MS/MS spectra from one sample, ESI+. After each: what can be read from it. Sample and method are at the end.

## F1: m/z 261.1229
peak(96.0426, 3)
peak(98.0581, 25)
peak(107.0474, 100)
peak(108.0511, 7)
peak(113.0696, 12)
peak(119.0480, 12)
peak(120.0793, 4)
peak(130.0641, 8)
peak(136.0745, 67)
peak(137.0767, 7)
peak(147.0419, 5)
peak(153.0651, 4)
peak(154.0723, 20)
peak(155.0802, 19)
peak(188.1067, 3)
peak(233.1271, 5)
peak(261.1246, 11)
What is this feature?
Neutral formula C14H16N2O3 ([M+H]+); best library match cyclo(tyrosyl-prolyl), SMILES O=C1C(Cc2ccc(O)cc2)NC(=O)C2CCCN12. tR 102 s.
Peaks:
98.0581 C5H8NO+
107.0474 C7H7O+ hydroxybenzyl
113.0696 C5H9N2O+
119.0480 C8H7O+
136.0745 C8H10NO+ tyrosine immonium
147.0419 C9H7O2+
153.0651 C7H9N2O2+ (*C1NC(=O)C2CCCN2C1=O)
155.0802 C7H11N2O2+ (*C1NC(=O)C2CCCN2C1=O)
188.1067 C12H14NO+
233.1271 C13H17N2O2+

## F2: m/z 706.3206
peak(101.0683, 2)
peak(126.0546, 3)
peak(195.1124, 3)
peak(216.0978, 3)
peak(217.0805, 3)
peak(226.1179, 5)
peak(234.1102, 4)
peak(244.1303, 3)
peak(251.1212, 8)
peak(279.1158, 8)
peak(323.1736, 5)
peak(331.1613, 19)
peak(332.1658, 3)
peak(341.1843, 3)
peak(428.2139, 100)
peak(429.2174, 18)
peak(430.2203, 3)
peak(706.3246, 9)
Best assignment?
C32H48N7O9S+; most likely C32H47N7O9S as [M+H]+. No structure assigned. Likely class: Polypeptides. tR 235 s.
Ranked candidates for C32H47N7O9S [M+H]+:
CSCCC(N)C(=O)NC(Cc1ccccc1)C(=O)N1CCCC1C(=O)N1CCCC1C(=O)NC(CCC(N)=O)C(=O)NC(CO)C(=O)O (in silico), p=0.21
something else, p=0.79

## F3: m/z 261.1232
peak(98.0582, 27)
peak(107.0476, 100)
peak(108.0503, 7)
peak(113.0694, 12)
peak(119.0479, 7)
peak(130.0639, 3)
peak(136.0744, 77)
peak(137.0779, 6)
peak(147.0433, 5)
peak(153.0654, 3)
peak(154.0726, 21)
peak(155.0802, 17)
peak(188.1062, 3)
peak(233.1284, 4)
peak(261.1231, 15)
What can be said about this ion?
[M+H]+, C14H16N2O3, c1cc(O)ccc1CC1NC(=O)C2CCCN2C1=O, cyclo(tyrosyl-prolyl) [level 2]. tR 139 s.
Peaks:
98.0582 C5H8NO+
107.0476 C7H7O+ hydroxybenzyl
113.0694 C5H9N2O+
119.0479 C8H7O+
136.0744 C8H10NO+ tyrosine immonium
147.0433 C9H7O2+
153.0654 C7H9N2O2+ (*C1NC(=O)C2CCCN2C1=O)
155.0802 C7H11N2O2+ (*C1NC(=O)C2CCCN2C1=O)
188.1062 C12H14NO+
233.1284 C13H17N2O2+
261.1231 C14H17N2O3+ precursor

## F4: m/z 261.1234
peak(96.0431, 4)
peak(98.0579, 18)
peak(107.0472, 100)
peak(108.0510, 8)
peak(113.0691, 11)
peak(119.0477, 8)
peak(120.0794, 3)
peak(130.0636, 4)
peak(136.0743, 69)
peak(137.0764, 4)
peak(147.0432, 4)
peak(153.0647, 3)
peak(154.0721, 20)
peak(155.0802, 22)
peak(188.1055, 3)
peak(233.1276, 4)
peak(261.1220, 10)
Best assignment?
[M+H]+ of cyclo(tyrosyl-prolyl) (C14H16N2O3); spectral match. O=C1NC(Cc2ccc(O)cc2)C(=O)N2CCCC12. (Organic acids and derivatives > Carboxylic acids and derivatives). tR 126 s.
Peaks:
98.0579 C5H8NO+
107.0472 C7H7O+ hydroxybenzyl
113.0691 C5H9N2O+
119.0477 C8H7O+
136.0743 C8H10NO+ tyrosine immonium
147.0432 C9H7O2+
153.0647 C7H9N2O2+ (*C1NC(=O)C2CCCN2C1=O)
155.0802 C7H11N2O2+ (*C1NC(=O)C2CCCN2C1=O)
188.1055 C12H14NO+
233.1276 C13H17N2O2+
261.1220 C14H17N2O3+ precursor

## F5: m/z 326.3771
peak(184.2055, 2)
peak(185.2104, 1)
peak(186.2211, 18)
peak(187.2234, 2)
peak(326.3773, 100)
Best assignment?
Didecyl-dimethylammonium, CCCCCCCCCC[N+](C)(C)CCCCCCCCCC or a close isomer (C22H48N, [M]+). tR 710 s.
Peaks:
184.2055 C12H26N+
186.2211 C12H28N+
326.3773 C22H48N+ precursor
Ranked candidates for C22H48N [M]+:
Didecyl-dimethylammonium, CCCCCCCCCC[N+](C)(C)CCCCCCCCCC, p=0.96
something else, p=0.04

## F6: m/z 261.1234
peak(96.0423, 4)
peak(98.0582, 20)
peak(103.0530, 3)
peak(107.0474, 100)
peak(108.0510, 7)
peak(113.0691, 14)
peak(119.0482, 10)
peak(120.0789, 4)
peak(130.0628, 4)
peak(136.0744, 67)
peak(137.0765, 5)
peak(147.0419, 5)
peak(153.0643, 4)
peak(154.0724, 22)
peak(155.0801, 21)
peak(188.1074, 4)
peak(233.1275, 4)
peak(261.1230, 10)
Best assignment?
Putatively cyclo(tyrosyl-prolyl) (C14H16N2O3, [M+H]+): O=C1NC(Cc2ccc(O)cc2)C(=O)N2CCCC12 Stereochemistry is not determined. Belongs to Carboxylic acids and derivatives. tR 125 s.
Peaks:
98.0582 C5H8NO+
107.0474 C7H7O+ hydroxybenzyl
113.0691 C5H9N2O+
119.0482 C8H7O+
136.0744 C8H10NO+ tyrosine immonium
147.0419 C9H7O2+
153.0643 C7H9N2O2+ (*C1NC(=O)C2CCCN2C1=O)
155.0801 C7H11N2O2+ (*C1NC(=O)C2CCCN2C1=O)
233.1275 C13H17N2O2+
261.1230 C14H17N2O3+ precursor

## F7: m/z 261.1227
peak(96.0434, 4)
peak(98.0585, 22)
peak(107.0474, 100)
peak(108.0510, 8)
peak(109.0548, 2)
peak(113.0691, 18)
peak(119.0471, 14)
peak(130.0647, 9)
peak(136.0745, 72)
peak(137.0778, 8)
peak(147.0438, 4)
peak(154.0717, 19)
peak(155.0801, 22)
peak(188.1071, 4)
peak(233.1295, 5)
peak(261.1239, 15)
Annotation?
Neutral formula C14H16N2O3 ([M+H]+); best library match cyclo(tyrosyl-prolyl), SMILES O=C1NC(Cc2ccc(O)cc2)C(=O)N2CCCC12. (Organic acids and derivatives > Carboxylic acids and derivatives). tR 98 s.
Peaks:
98.0585 C5H8NO+
107.0474 C7H7O+ hydroxybenzyl
113.0691 C5H9N2O+
119.0471 C8H7O+
136.0745 C8H10NO+ tyrosine immonium
147.0438 C9H7O2+
155.0801 C7H11N2O2+ (*C1NC(=O)C2CCCN2C1=O)
188.1071 C12H14NO+
261.1239 C14H17N2O3+ precursor

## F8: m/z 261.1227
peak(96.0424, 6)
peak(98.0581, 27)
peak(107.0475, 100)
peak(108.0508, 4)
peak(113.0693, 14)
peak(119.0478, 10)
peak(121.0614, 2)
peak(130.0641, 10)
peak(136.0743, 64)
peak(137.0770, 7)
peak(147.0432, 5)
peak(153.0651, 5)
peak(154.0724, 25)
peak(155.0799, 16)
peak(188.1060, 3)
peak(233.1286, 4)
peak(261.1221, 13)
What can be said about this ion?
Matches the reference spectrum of cyclo(tyrosyl-prolyl). Formula C14H16N2O3, ion [M+H]+, structure O=C1NC(Cc2ccc(O)cc2)C(=O)N2CCCC12. (Organic acids and derivatives / Carboxylic acids and derivatives). tR 103 s.
Peaks:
98.0581 C5H8NO+
107.0475 C7H7O+ hydroxybenzyl
113.0693 C5H9N2O+
119.0478 C8H7O+
136.0743 C8H10NO+ tyrosine immonium
147.0432 C9H7O2+
153.0651 C7H9N2O2+ (*C1NC(=O)C2CCCN2C1=O)
155.0799 C7H11N2O2+ (*C1NC(=O)C2CCCN2C1=O)
188.1060 C12H14NO+
233.1286 C13H17N2O2+
261.1221 C14H17N2O3+ precursor

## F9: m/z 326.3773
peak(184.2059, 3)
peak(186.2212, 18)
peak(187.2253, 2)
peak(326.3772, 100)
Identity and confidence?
Didecyl-dimethylammonium, CCCCCCCCCC[N+](C)(C)CCCCCCCCCC or a close isomer (C22H48N, [M]+). Likely class: Organonitrogen compounds. tR 710 s.
Peaks:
184.2059 C12H26N+
186.2212 C12H28N+
326.3772 C22H48N+ precursor
Ranked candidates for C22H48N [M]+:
Didecyl-dimethylammonium, CCCCCCCCCC[N+](C)(C)CCCCCCCCCC, p=0.96
something else, p=0.04

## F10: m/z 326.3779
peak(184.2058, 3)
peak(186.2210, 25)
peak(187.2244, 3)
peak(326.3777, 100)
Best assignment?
Didecyl-dimethylammonium, CCCCCCCCCC[N+](C)(C)CCCCCCCCCC or a close isomer (C22H48N, [M]+). Likely class: Organonitrogen compounds. tR 709 s.
Peaks:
184.2058 C12H26N+
186.2210 C12H28N+
326.3777 C22H48N+ precursor
Ranked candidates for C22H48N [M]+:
Didecyl-dimethylammonium, CCCCCCCCCC[N+](C)(C)CCCCCCCCCC, p=0.96
something else, p=0.04

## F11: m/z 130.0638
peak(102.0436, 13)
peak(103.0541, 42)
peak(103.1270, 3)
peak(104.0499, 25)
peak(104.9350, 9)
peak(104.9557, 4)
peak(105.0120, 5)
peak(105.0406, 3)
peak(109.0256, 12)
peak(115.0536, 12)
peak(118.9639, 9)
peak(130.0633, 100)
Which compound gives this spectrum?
Composition C9H8N+; not identified further. tR 388 s.
Peaks:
103.0541 C8H7+
104.0499 C7H6N+
130.0633 C9H8N+ precursor
Ranked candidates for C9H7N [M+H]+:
Quinoline, c1ccc2ncccc2c1, p=0.13
Isoquinoline, c1ccc2cnccc2c1, p=0.07
something else, p=0.80

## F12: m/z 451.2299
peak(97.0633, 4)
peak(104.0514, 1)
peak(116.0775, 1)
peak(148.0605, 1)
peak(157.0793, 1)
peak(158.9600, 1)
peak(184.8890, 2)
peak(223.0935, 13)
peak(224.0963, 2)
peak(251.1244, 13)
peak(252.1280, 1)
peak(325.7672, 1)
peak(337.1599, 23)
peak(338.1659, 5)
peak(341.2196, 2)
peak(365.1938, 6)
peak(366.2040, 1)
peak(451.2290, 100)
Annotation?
C22H36NaO8+; most likely C22H36O8 as [M+Na]+. No structure assigned. tR 669 s.

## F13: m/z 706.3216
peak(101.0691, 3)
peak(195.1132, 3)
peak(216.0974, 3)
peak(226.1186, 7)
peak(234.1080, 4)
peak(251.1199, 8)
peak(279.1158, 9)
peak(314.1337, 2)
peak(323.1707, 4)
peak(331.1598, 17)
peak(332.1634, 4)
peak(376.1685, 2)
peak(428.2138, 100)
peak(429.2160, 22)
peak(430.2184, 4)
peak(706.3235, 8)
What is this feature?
C32H48N7O9S+; most likely C32H47N7O9S as [M+H]+. No structure assigned. Likely class: Polypeptides. tR 238 s.
Ranked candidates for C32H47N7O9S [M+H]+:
CSCCC(N)C(=O)NC(Cc1ccccc1)C(=O)N1CCCC1C(=O)N1CCCC1C(=O)NC(CCC(N)=O)C(=O)NC(CO)C(=O)O (in silico), p=0.21
something else, p=0.79

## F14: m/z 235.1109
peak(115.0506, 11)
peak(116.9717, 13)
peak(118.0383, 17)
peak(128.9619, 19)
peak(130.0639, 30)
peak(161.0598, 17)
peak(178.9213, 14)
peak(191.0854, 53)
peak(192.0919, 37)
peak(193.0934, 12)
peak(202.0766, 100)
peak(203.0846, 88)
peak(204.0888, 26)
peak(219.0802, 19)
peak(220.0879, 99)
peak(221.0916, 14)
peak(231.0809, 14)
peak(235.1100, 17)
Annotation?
Composition C17H15O+; not identified further. tR 564 s.
Peaks:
191.0854 C15H11+
203.0846 C16H11+
219.0802 C16H11O+
235.1100 C17H15O+ precursor

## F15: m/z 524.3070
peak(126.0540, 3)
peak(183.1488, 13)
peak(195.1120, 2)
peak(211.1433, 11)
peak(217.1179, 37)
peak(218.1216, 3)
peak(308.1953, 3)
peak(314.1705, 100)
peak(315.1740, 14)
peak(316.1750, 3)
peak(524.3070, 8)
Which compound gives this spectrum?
C25H42N5O7+; most likely C25H41N5O7 as [M+H]+. No structure assigned. tR 214 s.
Peaks:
183.1488 C10H19N2O+
211.1433 C11H19N2O2+
524.3070 C25H42N5O7+ precursor
Ranked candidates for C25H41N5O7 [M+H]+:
CCC(C)C(NC(=O)C1CCCN1)C(=O)N1CCCC1C(=O)N1CCCC1C(=O)NC(C(=O)O)C(C)O (in silico), p=0.16
CC(C)CC(NC(=O)C1CCCN1)C(=O)N1CCCC1C(=O)N1CCCC1C(=O)NC(C(=O)O)C(C)O (in silico), p=0.08
something else, p=0.76

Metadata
Source: Xenorhabdus
Mass spectrometer: impact
Study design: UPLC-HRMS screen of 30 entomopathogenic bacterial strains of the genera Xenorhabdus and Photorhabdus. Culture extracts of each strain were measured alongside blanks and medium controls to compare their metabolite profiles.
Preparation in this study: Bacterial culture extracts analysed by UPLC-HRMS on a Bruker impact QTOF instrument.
Dataset: Xenorhabdus Photorhabdus GoetheUni
MassIVE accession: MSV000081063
